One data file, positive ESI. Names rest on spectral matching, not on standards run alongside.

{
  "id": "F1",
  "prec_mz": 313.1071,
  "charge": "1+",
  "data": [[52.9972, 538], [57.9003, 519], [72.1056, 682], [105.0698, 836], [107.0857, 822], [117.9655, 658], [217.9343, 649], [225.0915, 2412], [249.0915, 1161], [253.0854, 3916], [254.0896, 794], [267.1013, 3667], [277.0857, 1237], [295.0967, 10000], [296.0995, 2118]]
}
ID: Ion formula C18H17O5+; adduct and structure open. Confidence 1.00. Elutes at 3.1 min.
Fragment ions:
- m/z 295.0967 C18H15O4+
- m/z 277.0857 C18H13O3+
- m/z 267.1013 C17H15O3+
- m/z 253.0854 C16H13O3+
- m/z 249.0915 C17H13O2+
- m/z 225.0915 C15H13O2+
- m/z 107.0857 C8H11+
- m/z 105.0698 C8H9+

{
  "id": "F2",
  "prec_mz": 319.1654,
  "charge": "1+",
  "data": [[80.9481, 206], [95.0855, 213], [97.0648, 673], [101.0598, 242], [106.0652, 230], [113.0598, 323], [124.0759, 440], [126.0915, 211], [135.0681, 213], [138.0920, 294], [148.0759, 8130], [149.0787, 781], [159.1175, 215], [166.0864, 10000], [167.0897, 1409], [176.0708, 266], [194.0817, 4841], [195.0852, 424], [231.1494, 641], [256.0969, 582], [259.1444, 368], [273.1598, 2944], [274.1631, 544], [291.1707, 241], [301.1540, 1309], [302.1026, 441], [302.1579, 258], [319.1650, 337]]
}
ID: C17H23N2O4+; most likely C17H22N2O4 as [M+H]+. No structure assigned. Confidence 0.95. Elutes at 3.2 min.
Fragment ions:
- m/z 319.1650 C17H23N2O4+ (precursor)
- m/z 301.1540 C17H21N2O3+
- m/z 273.1598 C16H21N2O2+
- m/z 256.0969 C15H14NO3+
- m/z 231.1494 C14H19N2O+
- m/z 194.0817 C10H12NO3+
- m/z 166.0864 C9H12NO2+
- m/z 148.0759 C9H10NO+
- m/z 124.0759 C7H10NO+
- m/z 97.0648 C6H9O+

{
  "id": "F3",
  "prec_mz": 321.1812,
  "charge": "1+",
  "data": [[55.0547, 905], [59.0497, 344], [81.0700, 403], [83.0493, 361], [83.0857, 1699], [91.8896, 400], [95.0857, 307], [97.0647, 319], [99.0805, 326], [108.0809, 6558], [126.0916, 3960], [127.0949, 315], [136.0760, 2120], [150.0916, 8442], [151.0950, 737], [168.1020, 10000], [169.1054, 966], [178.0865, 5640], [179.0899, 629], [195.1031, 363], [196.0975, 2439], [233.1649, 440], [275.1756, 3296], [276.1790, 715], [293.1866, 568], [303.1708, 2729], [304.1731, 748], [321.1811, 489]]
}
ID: C17H25N2O4+; most likely C17H24N2O4 as [M+H]+. No structure assigned. Confidence 0.92. Elutes at 3.3 min.
Fragment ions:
- m/z 321.1811 C17H25N2O4+ (precursor)
- m/z 303.1708 C17H23N2O3+
- m/z 293.1866 C16H25N2O3+
- m/z 275.1756 C16H23N2O2+
- m/z 233.1649 C14H21N2O+
- m/z 196.0975 C10H14NO3+
- m/z 178.0865 C10H12NO2+
- m/z 168.1020 C9H14NO2+
- m/z 150.0916 C9H12NO+
- m/z 136.0760 C8H10NO+
- m/z 126.0916 C7H12NO+
- m/z 108.0809 C7H10N+
- m/z 83.0857 C6H11+
- m/z 81.0700 C6H9+
- m/z 55.0547 C4H7+

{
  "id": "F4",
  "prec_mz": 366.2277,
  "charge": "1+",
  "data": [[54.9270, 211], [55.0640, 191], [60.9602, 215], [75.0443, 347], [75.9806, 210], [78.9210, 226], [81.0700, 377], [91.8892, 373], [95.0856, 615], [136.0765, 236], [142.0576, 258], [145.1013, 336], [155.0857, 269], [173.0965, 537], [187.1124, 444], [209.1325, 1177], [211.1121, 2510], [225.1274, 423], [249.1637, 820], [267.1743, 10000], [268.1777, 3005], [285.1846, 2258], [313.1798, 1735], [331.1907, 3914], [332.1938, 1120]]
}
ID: C20H32NO5+; most likely C20H28O5 as [M+NH4]+. No structure assigned. Likely class: Prenol lipids. Confidence 0.93. Elutes at 3.4 min.
Fragment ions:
- m/z 331.1907 C20H27O4+
- m/z 313.1798 C20H25O3+
- m/z 285.1846 C19H25O2+
- m/z 267.1743 C19H23O+
- m/z 249.1637 C19H21+
- m/z 187.1124 C13H15O+
- m/z 173.0965 C12H13O+
- m/z 95.0856 C7H11+

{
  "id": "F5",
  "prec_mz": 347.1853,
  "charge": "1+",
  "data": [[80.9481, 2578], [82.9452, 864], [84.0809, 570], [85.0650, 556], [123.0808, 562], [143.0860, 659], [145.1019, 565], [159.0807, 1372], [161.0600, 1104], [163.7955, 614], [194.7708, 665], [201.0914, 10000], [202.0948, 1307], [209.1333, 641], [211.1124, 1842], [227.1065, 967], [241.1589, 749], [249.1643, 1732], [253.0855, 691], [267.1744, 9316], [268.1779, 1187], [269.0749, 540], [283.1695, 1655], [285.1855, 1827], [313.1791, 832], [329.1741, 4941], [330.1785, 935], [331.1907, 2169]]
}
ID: Ion formula C20H27O5+; adduct and structure open. Confidence 1.00. Elutes at 3.5 min.
Fragment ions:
- m/z 329.1741 C20H25O4+
- m/z 285.1855 C19H25O2+
- m/z 283.1695 C19H23O2+
- m/z 267.1744 C19H23O+
- m/z 249.1643 C19H21+
- m/z 241.1589 C17H21O+
- m/z 227.1065 C15H15O2+
- m/z 211.1124 C15H15O+
- m/z 209.1333 C16H17+
- m/z 201.0914 C13H13O2+
- m/z 161.0600 C10H9O2+
- m/z 159.0807 C11H11O+
- m/z 145.1019 C11H13+
- m/z 143.0860 C11H11+
- m/z 123.0808 C8H11O+
- m/z 85.0650 C5H9O+

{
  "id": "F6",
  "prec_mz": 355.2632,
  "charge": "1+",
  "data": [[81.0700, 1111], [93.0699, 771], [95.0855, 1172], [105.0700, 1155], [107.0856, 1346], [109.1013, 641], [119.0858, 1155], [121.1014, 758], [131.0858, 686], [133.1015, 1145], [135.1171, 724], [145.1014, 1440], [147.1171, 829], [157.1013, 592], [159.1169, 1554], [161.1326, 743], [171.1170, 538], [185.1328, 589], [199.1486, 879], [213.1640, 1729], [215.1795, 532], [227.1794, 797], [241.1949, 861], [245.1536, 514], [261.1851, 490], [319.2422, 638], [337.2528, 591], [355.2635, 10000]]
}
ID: Ion formula C24H35O2+; adduct and structure open. Likely class: Steroids and steroid derivatives. May be an in-source fragment. Confidence 1.00. Elutes at 3.8 min.
Fragment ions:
- m/z 355.2635 C24H35O2+ (precursor)
- m/z 337.2528 C24H33O+
- m/z 319.2422 C24H31+
- m/z 261.1851 C17H25O2+
- m/z 245.1536 C16H21O2+
- m/z 241.1949 C18H25+
- m/z 227.1794 C17H23+
- m/z 215.1795 C16H23+
- m/z 213.1640 C16H21+
- m/z 199.1486 C15H19+
- m/z 185.1328 C14H17+
- m/z 171.1170 C13H15+
- m/z 161.1326 C12H17+
- m/z 159.1169 C12H15+
- m/z 157.1013 C12H13+
- m/z 147.1171 C11H15+
- m/z 145.1014 C11H13+
- m/z 135.1171 C10H15+
- m/z 133.1015 C10H13+
- m/z 131.0858 C10H11+
- m/z 121.1014 C9H13+
- m/z 119.0858 C9H11+
- m/z 109.1013 C8H13+
- m/z 107.0856 C8H11+
- m/z 105.0700 C8H9+
- m/z 95.0855 C7H11+
- m/z 93.0699 C7H9+
- m/z 81.0700 C6H9+

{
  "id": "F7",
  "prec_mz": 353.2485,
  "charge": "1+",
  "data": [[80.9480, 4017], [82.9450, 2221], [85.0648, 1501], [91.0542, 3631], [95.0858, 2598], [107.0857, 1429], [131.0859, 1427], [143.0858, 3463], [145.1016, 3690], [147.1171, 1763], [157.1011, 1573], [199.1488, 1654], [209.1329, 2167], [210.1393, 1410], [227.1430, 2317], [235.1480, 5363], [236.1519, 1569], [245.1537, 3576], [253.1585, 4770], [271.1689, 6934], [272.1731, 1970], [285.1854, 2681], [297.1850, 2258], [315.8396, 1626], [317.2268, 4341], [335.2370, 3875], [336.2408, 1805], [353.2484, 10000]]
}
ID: Ion formula C24H33O2+; adduct and structure open. Likely class: Steroids and steroid derivatives. Confidence 0.97. Elutes at 4.0 min.
Fragment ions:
- m/z 353.2484 C24H33O2+ (precursor)
- m/z 335.2370 C24H31O+
- m/z 317.2268 C24H29+
- m/z 297.1850 C20H25O2+
- m/z 285.1854 C19H25O2+
- m/z 271.1689 C18H23O2+
- m/z 253.1585 C18H21O+
- m/z 245.1537 C16H21O2+
- m/z 235.1480 C18H19+
- m/z 227.1430 C16H19O+
- m/z 209.1329 C16H17+
- m/z 199.1488 C15H19+
- m/z 157.1011 C12H13+
- m/z 147.1171 C11H15+
- m/z 145.1016 C11H13+
- m/z 143.0858 C11H11+
- m/z 131.0859 C10H11+
- m/z 107.0857 C8H11+
- m/z 95.0858 C7H11+
- m/z 91.0542 C7H7+
- m/z 85.0648 C5H9O+

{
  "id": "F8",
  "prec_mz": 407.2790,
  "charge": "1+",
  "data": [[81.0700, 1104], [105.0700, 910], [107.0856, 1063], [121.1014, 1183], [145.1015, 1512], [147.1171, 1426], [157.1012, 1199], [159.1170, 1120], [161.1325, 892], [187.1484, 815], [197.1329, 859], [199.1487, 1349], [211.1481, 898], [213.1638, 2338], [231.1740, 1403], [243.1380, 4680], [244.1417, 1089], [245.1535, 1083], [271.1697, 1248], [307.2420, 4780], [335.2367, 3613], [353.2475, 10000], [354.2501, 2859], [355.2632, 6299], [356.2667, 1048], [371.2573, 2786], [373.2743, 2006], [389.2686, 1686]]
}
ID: C24H38O5, [M+H]+: 3-alpha-7-beta-12-keto or an isomer (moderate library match). CC(CCC(=O)O)C1CCC2C3C(O)CC4CC(O)CCC4(C)C3CC(=O)C12C. (Lipids and lipid-like molecules > Steroids and steroid derivatives). Elutes at 4.0 min.
Fragment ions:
- m/z 389.2686 C24H37O4+
- m/z 371.2573 C24H35O3+
- m/z 353.2475 C24H33O2+
- m/z 335.2367 C24H31O+
- m/z 307.2420 C23H31+
- m/z 245.1535 C16H21O2+
- m/z 231.1740 C16H23O+
- m/z 213.1638 C16H21+
- m/z 211.1481 C16H19+
- m/z 199.1487 C15H19+
- m/z 197.1329 C15H17+
- m/z 161.1325 C12H17+
- m/z 159.1170 C12H15+
- m/z 157.1012 C12H13+
- m/z 147.1171 C11H15+
- m/z 145.1015 C11H13+
- m/z 121.1014 C9H13+
- m/z 107.0856 C8H11+
- m/z 105.0700 C8H9+
- m/z 81.0700 C6H9+

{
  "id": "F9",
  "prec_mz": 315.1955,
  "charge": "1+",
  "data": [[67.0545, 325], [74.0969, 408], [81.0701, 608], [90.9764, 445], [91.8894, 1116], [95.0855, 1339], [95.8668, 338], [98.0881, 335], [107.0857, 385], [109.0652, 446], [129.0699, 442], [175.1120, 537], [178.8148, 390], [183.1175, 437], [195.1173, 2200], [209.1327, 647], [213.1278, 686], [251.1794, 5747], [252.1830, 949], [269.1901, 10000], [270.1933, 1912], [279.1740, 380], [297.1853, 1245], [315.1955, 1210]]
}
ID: Ion formula C20H27O3+; adduct and structure open. Confidence 1.00. Elutes at 4.0 min.
Fragment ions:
- m/z 315.1955 C20H27O3+ (precursor)
- m/z 297.1853 C20H25O2+
- m/z 269.1901 C19H25O+
- m/z 251.1794 C19H23+
- m/z 213.1278 C15H17O+
- m/z 209.1327 C16H17+
- m/z 195.1173 C15H15+
- m/z 183.1175 C14H15+
- m/z 175.1120 C12H15O+
- m/z 129.0699 C10H9+
- m/z 109.0652 C7H9O+
- m/z 95.0855 C7H11+
- m/z 81.0701 C6H9+

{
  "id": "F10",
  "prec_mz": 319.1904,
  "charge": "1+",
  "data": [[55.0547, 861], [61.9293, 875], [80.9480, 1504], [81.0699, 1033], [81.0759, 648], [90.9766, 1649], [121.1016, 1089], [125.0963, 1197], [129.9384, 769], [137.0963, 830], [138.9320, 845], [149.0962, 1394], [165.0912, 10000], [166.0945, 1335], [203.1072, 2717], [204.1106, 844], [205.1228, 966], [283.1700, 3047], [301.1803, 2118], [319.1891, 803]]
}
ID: C19H27O4+; most likely C19H26O4 as [M+H]+. No structure assigned. Confidence 0.85. Elutes at 4.3 min.
Ranked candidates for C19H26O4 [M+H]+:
- 0.11 Cc1c(C)c2c(c(C)c1O)C=CC(C)(CCCC(C)C(=O)O)O2 (in silico)
- 0.89 other
Fragment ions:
- m/z 319.1891 C19H27O4+ (precursor)
- m/z 301.1803 C19H25O3+
- m/z 283.1700 C19H23O2+
- m/z 205.1228 C13H17O2+
- m/z 203.1072 C13H15O2+
- m/z 165.0912 C10H13O2+
- m/z 149.0962 C10H13O+
- m/z 137.0963 C9H13O+
- m/z 125.0963 C8H13O+
- m/z 121.1016 C9H13+
- m/z 81.0699 C6H9+
- m/z 55.0547 C4H7+

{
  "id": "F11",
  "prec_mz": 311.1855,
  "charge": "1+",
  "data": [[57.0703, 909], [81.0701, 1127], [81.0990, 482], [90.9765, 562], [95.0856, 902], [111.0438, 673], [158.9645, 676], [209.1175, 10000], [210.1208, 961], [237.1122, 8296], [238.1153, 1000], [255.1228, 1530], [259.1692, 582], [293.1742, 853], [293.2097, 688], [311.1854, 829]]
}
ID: Ion formula probably C17H27O5+. Confidence 0.83. Elutes at 4.5 min.
Fragment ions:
- m/z 311.1854 C17H27O5+ (precursor)
- m/z 293.1742 C17H25O4+
- m/z 255.1228 C13H19O5+
- m/z 237.1122 C13H17O4+
- m/z 209.1175 C12H17O3+
- m/z 111.0438 C6H7O2+
- m/z 95.0856 C7H11+
- m/z 81.0701 C6H9+
- m/z 57.0703 C4H9+

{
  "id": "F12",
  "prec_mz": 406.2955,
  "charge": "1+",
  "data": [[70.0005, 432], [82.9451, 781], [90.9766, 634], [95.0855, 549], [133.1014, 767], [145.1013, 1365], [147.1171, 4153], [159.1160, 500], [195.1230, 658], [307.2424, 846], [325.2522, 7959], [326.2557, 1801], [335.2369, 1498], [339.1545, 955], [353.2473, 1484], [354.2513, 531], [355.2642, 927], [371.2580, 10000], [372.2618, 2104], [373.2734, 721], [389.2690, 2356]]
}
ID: C24H40NO4+; most likely C24H36O4 as [M+NH4]+. No structure assigned. Likely class: Steroids and steroid derivatives. Confidence 0.96. Elutes at 4.7 min.
Ranked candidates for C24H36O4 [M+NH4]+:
- 0.45 3,12-Diketocholanic acid, CC(CCC(=O)O)C1CCC2C3CCC4CC(=O)CCC4(C)C3CC(=O)C12C
- 0.07 3,7-Diketocholanic acid, CC(CCC(=O)O)C1CCC2C3C(=O)CC4CC(=O)CCC4(C)C3CCC12C
- 0.48 other
Fragment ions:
- m/z 389.2690 C24H37O4+
- m/z 371.2580 C24H35O3+
- m/z 353.2473 C24H33O2+
- m/z 335.2369 C24H31O+
- m/z 325.2522 C23H33O+
- m/z 307.2424 C23H31+
- m/z 147.1171 C11H15+
- m/z 145.1013 C11H13+
- m/z 133.1014 C10H13+
- m/z 95.0855 C7H11+

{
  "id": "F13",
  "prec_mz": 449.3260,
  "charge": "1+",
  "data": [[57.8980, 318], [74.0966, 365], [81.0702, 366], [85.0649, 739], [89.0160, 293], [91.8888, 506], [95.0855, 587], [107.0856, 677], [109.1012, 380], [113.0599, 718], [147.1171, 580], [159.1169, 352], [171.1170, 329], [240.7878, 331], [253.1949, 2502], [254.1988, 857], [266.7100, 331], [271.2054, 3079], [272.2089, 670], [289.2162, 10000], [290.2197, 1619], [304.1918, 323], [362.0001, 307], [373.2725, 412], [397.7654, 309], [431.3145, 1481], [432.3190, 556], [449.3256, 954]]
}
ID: C27H45O5+; most likely C27H44O5 as [M+H]+. No structure assigned. Likely class: Steroids and steroid derivatives. Confidence 0.97. Elutes at 4.9 min.
Fragment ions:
- m/z 449.3256 C27H45O5+ (precursor)
- m/z 431.3145 C27H43O4+
- m/z 289.2162 C19H29O2+
- m/z 271.2054 C19H27O+
- m/z 147.1171 C11H15+
- m/z 113.0599 C6H9O2+
- m/z 107.0856 C8H11+
- m/z 95.0855 C7H11+
- m/z 85.0649 C5H9O+

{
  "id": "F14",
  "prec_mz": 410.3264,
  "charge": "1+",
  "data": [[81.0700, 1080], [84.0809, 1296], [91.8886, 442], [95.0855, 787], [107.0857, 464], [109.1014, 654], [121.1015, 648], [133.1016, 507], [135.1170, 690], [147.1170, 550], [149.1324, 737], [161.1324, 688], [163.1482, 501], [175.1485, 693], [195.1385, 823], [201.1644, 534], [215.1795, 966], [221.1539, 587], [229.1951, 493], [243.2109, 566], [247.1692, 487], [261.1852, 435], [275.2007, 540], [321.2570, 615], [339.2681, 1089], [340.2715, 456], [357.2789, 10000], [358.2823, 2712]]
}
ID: Ion formula C24H44NO4+; adduct and structure open. Likely class: Steroids and steroid derivatives. Confidence 1.00. Elutes at 4.9 min.
Fragment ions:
- m/z 357.2789 C24H37O2+
- m/z 339.2681 C24H35O+
- m/z 321.2570 C24H33+
- m/z 221.1539 C14H21O2+
- m/z 215.1795 C16H23+
- m/z 201.1644 C15H21+
- m/z 195.1385 C12H19O2+
- m/z 175.1485 C13H19+
- m/z 163.1482 C12H19+
- m/z 161.1324 C12H17+
- m/z 149.1324 C11H17+
- m/z 147.1170 C11H15+
- m/z 135.1170 C10H15+
- m/z 133.1016 C10H13+
- m/z 121.1015 C9H13+
- m/z 109.1014 C8H13+
- m/z 107.0857 C8H11+
- m/z 95.0855 C7H11+
- m/z 81.0700 C6H9+

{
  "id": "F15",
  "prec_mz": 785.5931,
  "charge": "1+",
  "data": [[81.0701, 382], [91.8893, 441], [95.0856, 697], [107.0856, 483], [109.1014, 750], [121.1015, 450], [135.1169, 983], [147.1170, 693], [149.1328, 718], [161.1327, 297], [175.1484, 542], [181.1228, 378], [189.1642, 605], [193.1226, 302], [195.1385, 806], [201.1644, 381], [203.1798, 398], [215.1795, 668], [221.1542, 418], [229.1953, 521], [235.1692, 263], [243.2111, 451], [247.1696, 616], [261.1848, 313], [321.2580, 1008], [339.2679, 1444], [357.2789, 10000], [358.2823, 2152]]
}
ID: Ion formula C48H81O8+; adduct and structure open. Likely class: Steroids and steroid derivatives. Confidence 1.00. Elutes at 5.0 min.
Ranked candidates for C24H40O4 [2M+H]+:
- 0.30 Deoxycholic acid, CC(CCC(=O)O)C1CCC2C3CCC4CC(O)CCC4(C)C3CC(O)C12C
- 0.14 ChenoDeoxyCholic acid, CC(CCC(=O)O)C1CCC2C3C(O)CC4CC(O)CCC4(C)C3CCC12C
- 0.07 Hyodeoxycholic acid, CC(CCC(=O)O)C1CCC2C3CC(O)C4CC(O)CCC4(C)C3CCC12C
- 0.04 1beta,3alpha-Dihydroxy-5beta-cholan-24-oic Acid, CC(CCC(=O)O)C1CCC2C3CCC4CC(O)CC(O)C4(C)C3CCC12C
- 0.04 CC(CCC(=O)O)C1CCC2C3CCC4CC(O)CCC4(C)C3C(O)CC12C
- 0.41 other
Fragment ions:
- m/z 357.2789 C24H37O2+
- m/z 339.2679 C24H35O+
- m/z 321.2580 C24H33+
- m/z 247.1696 C16H23O2+
- m/z 243.2111 C18H27+
- m/z 229.1953 C17H25+
- m/z 221.1542 C14H21O2+
- m/z 215.1795 C16H23+
- m/z 195.1385 C12H19O2+
- m/z 189.1642 C14H21+
- m/z 175.1484 C13H19+
- m/z 149.1328 C11H17+
- m/z 147.1170 C11H15+
- m/z 135.1169 C10H15+
- m/z 121.1015 C9H13+
- m/z 109.1014 C8H13+
- m/z 107.0856 C8H11+
- m/z 95.0856 C7H11+

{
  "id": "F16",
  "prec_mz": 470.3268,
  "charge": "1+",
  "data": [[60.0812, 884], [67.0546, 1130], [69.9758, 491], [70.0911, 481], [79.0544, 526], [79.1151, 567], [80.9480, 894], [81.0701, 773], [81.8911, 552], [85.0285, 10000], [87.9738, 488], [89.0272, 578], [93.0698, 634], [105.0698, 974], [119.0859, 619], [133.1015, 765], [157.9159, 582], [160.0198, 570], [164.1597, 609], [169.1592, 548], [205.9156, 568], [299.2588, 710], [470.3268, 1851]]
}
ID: Ion formula C29H44NO4+; adduct and structure open. Likely class: Fatty Acyls. Confidence 0.94. Elutes at 5.2 min.
Fragment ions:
- m/z 470.3268 C29H44NO4+ (precursor)
- m/z 299.2588 C18H35O3+
- m/z 169.1592 C11H21O+
- m/z 133.1015 C10H13+
- m/z 119.0859 C9H11+
- m/z 105.0698 C8H9+
- m/z 93.0698 C7H9+
- m/z 85.0285 C4H5O2+
- m/z 81.0701 C6H9+
- m/z 79.0544 C6H7+
- m/z 67.0546 C5H7+
- m/z 60.0812 C3H10N+

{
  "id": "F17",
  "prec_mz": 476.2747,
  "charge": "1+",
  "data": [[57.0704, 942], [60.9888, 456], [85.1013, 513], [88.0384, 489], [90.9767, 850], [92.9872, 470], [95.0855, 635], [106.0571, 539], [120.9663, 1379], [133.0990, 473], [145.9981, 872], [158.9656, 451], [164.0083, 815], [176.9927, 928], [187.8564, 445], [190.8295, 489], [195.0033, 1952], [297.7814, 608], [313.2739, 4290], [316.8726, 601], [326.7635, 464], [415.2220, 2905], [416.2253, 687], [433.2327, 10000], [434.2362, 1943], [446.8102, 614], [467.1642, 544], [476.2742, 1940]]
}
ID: Level 3: C21H44NO7P | [M+Na]+ | LPE 16:0 or isomer. Belongs to lysophosphatidylethanolamine. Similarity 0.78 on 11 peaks. Elutes at 5.2 min.
Fragment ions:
- m/z 476.2742 C21H44NNaO7P+ (precursor)
- m/z 433.2327 C19H39NaO7P+
- m/z 415.2220 C19H37NaO6P+
- m/z 313.2739 C19H37O3+
- m/z 195.0033 C3H9NaO6P+
- m/z 176.9927 C3H7NaO5P+
- m/z 164.0083 C2H8NNaO4P+
- m/z 145.9981 C2H6NNaO3P+
- m/z 95.0855 C7H11+
- m/z 85.1013 C6H13+
- m/z 57.0704 C4H9+

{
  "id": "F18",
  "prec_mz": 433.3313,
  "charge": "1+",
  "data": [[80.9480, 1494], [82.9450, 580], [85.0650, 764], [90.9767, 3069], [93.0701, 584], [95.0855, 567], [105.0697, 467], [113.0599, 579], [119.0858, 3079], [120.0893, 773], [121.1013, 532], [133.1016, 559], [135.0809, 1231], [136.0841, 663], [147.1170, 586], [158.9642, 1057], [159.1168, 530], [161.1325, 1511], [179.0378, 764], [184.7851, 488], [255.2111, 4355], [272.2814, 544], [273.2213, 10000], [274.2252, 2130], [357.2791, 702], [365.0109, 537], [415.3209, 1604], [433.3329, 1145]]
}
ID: C27H45O4+; most likely C27H44O4 as [M+H]+. No structure assigned. Confidence 0.94. Elutes at 5.8 min.
Ranked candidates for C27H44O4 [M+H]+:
- 0.06 Barbourgenin, CC1C2C(CC3C4CCC5CC(O)CCC5(C)C4CCC32C)OC12CCC(CO)CO2
- 0.05 CC1COC(C2(O)OC3CC4C5CCC6CC(O)CCC6(C)C5CCC4(C)C3C2C)C1
- 0.89 other
Fragment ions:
- m/z 433.3329 C27H45O4+ (precursor)
- m/z 415.3209 C27H43O3+
- m/z 357.2791 C24H37O2+
- m/z 273.2213 C19H29O+
- m/z 255.2111 C19H27+
- m/z 161.1325 C12H17+
- m/z 159.1168 C12H15+
- m/z 147.1170 C11H15+
- m/z 135.0809 C9H11O+
- m/z 133.1016 C10H13+
- m/z 121.1013 C9H13+
- m/z 119.0858 C9H11+
- m/z 113.0599 C6H9O2+
- m/z 105.0697 C8H9+
- m/z 95.0855 C7H11+
- m/z 93.0701 C7H9+
- m/z 85.0650 C5H9O+

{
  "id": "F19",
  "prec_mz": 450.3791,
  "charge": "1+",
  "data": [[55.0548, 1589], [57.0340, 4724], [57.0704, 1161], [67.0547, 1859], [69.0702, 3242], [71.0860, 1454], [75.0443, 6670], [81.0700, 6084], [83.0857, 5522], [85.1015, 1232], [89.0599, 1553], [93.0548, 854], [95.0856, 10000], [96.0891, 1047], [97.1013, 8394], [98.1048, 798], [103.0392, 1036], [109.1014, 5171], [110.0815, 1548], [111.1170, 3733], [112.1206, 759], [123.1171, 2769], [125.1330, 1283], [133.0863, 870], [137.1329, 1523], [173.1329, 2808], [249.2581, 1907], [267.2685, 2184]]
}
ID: C24H52NO6+; most likely C24H48O6 as [M+NH4]+. No structure assigned. Likely class: Fatty Acyls. Confidence 0.95. Elutes at 5.9 min.
Fragment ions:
- m/z 173.1329 C13H17+
- m/z 137.1329 C10H17+
- m/z 125.1330 C9H17+
- m/z 123.1171 C9H15+
- m/z 111.1170 C8H15+
- m/z 109.1014 C8H13+
- m/z 103.0392 C4H7O3+
- m/z 97.1013 C7H13+
- m/z 95.0856 C7H11+
- m/z 93.0548 C3H9O3+
- m/z 85.1015 C6H13+
- m/z 83.0857 C6H11+
- m/z 81.0700 C6H9+
- m/z 75.0443 C3H7O2+
- m/z 71.0860 C5H11+
- m/z 69.0702 C5H9+
- m/z 67.0547 C5H7+
- m/z 57.0704 C4H9+
- m/z 57.0340 C3H5O+
- m/z 55.0548 C4H7+

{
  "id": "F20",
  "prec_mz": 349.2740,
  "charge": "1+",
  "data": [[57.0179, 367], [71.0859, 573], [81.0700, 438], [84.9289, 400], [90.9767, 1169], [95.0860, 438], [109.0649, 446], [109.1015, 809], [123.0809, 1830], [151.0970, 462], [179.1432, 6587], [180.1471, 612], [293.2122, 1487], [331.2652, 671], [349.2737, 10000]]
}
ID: Ion formula C22H37O3+; adduct and structure open. Confidence 0.99. Elutes at 5.9 min.
Fragment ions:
- m/z 349.2737 C22H37O3+ (precursor)
- m/z 293.2122 C18H29O3+
- m/z 179.1432 C12H19O+
- m/z 123.0809 C8H11O+
- m/z 109.1015 C8H13+
- m/z 109.0649 C7H9O+
- m/z 95.0860 C7H11+
- m/z 81.0700 C6H9+
- m/z 71.0859 C5H11+

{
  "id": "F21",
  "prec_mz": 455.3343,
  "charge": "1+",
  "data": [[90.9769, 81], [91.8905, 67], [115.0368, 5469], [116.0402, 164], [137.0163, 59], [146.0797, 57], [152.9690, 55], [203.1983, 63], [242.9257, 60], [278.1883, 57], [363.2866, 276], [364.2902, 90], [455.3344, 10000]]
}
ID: C24H48NaO6+; most likely C24H48O6 as [M+Na]+. No structure assigned. Confidence 0.99. Elutes at 5.9 min.
Fragment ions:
- m/z 455.3344 C24H48NaO6+ (precursor)
- m/z 363.2866 C21H40NaO3+
- m/z 115.0368 C3H8NaO3+

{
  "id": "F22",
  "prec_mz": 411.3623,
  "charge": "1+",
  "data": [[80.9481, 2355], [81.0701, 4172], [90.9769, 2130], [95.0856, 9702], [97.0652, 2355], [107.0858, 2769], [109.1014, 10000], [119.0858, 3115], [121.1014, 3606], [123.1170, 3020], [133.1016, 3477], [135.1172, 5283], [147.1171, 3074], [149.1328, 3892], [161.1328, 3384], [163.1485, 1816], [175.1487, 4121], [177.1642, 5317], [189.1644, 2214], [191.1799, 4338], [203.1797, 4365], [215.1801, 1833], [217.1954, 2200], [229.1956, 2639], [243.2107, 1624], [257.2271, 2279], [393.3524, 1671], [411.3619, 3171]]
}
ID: Ion formula C29H47O+; adduct and structure open. Likely class: Steroids and steroid derivatives. Confidence 1.00. Elutes at 6.7 min.
Fragment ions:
- m/z 411.3619 C29H47O+ (precursor)
- m/z 393.3524 C29H45+
- m/z 257.2271 C19H29+
- m/z 243.2107 C18H27+
- m/z 229.1956 C17H25+
- m/z 217.1954 C16H25+
- m/z 215.1801 C16H23+
- m/z 203.1797 C15H23+
- m/z 191.1799 C14H23+
- m/z 189.1644 C14H21+
- m/z 177.1642 C13H21+
- m/z 175.1487 C13H19+
- m/z 163.1485 C12H19+
- m/z 161.1328 C12H17+
- m/z 149.1328 C11H17+
- m/z 147.1171 C11H15+
- m/z 135.1172 C10H15+
- m/z 133.1016 C10H13+
- m/z 123.1170 C9H15+
- m/z 121.1014 C9H13+
- m/z 119.0858 C9H11+
- m/z 109.1014 C8H13+
- m/z 107.0858 C8H11+
- m/z 97.0652 C6H9O+
- m/z 95.0856 C7H11+
- m/z 81.0701 C6H9+

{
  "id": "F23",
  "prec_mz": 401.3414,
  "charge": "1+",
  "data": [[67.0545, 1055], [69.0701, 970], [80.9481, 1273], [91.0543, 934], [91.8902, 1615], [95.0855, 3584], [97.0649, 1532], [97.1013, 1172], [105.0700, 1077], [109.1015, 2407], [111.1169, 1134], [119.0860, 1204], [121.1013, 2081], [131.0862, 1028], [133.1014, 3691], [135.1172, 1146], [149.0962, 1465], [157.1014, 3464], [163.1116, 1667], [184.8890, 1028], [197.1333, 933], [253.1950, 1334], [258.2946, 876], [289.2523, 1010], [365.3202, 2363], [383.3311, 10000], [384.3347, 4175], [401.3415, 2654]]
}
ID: C27H45O2+; most likely C27H44O2 as [M+H]+. No structure assigned. Confidence 0.94. Elutes at 7.1 min.
Ranked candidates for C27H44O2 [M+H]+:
- 0.19 alfacalcidol, C=C1C(=CC=C2CCCC3(C)C2CCC3C(C)CCCC(C)C)CC(O)CC1O
- 0.10 CC(C)CCCC(C)C1CCC2C3CC(O)C4=CC(=O)CCC4(C)C3CCC12C
- 0.09 C=C1CCC(O)CC1=CC=C1C(O)CCC2(C)C1CCC2C(C)CCCC(C)C
- 0.07 CC(C)CCCC(C)C1CCC2C(=CC=C3CC(=O)C(C)C(O)C3)CCCC21C
- 0.07 7-Oxocholesterol, CC(C)CCCC(C)C1CCC2C3C(=O)C=C4CC(O)CCC4(C)C3CCC12C
- 0.48 other
Fragment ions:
- m/z 401.3415 C27H45O2+ (precursor)
- m/z 383.3311 C27H43O+
- m/z 365.3202 C27H41+
- m/z 289.2523 C20H33O+
- m/z 197.1333 C15H17+
- m/z 163.1116 C11H15O+
- m/z 157.1014 C12H13+
- m/z 149.0962 C10H13O+
- m/z 135.1172 C10H15+
- m/z 133.1014 C10H13+
- m/z 131.0862 C10H11+
- m/z 121.1013 C9H13+
- m/z 119.0860 C9H11+
- m/z 111.1169 C8H15+
- m/z 109.1015 C8H13+
- m/z 105.0700 C8H9+
- m/z 97.1013 C7H13+
- m/z 97.0649 C6H9O+
- m/z 95.0855 C7H11+
- m/z 91.0543 C7H7+
- m/z 69.0701 C5H9+
- m/z 67.0545 C5H7+

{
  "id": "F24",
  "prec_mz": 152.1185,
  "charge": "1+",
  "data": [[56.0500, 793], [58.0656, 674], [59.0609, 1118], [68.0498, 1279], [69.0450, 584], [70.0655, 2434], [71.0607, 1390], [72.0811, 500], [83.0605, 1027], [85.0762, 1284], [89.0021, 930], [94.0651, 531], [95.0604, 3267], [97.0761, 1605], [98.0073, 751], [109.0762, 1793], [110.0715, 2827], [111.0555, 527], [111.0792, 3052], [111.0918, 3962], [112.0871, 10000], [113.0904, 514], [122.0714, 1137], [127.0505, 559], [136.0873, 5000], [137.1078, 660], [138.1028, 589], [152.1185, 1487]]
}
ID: Ion formula C8H14N3+; adduct and structure open. Confidence 1.00. Elutes at 7.9 min.
Fragment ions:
- m/z 152.1185 C8H14N3+ (precursor)
- m/z 138.1028 C7H12N3+
- m/z 136.0873 C7H10N3+
- m/z 122.0714 C6H8N3+
- m/z 112.0871 C5H10N3+
- m/z 111.0918 C6H11N2+
- m/z 110.0715 C5H8N3+
- m/z 109.0762 C6H9N2+
- m/z 97.0761 C5H9N2+
- m/z 95.0604 C5H7N2+
- m/z 94.0651 C6H8N+
- m/z 85.0762 C4H9N2+
- m/z 83.0605 C4H7N2+
- m/z 72.0811 C4H10N+
- m/z 71.0607 C3H7N2+
- m/z 70.0655 C4H8N+
- m/z 69.0450 C3H5N2+
- m/z 68.0498 C4H6N+
- m/z 59.0609 C2H7N2+
- m/z 58.0656 C3H8N+
- m/z 56.0500 C3H6N+

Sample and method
Sample origin: Mus musculus
MS platform: Q Exactive
Study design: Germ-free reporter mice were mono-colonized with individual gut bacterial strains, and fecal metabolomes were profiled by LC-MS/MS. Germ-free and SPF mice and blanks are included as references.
Sample: material: feces
Dataset: Mono-Colonized GF Reporter Mice
Repository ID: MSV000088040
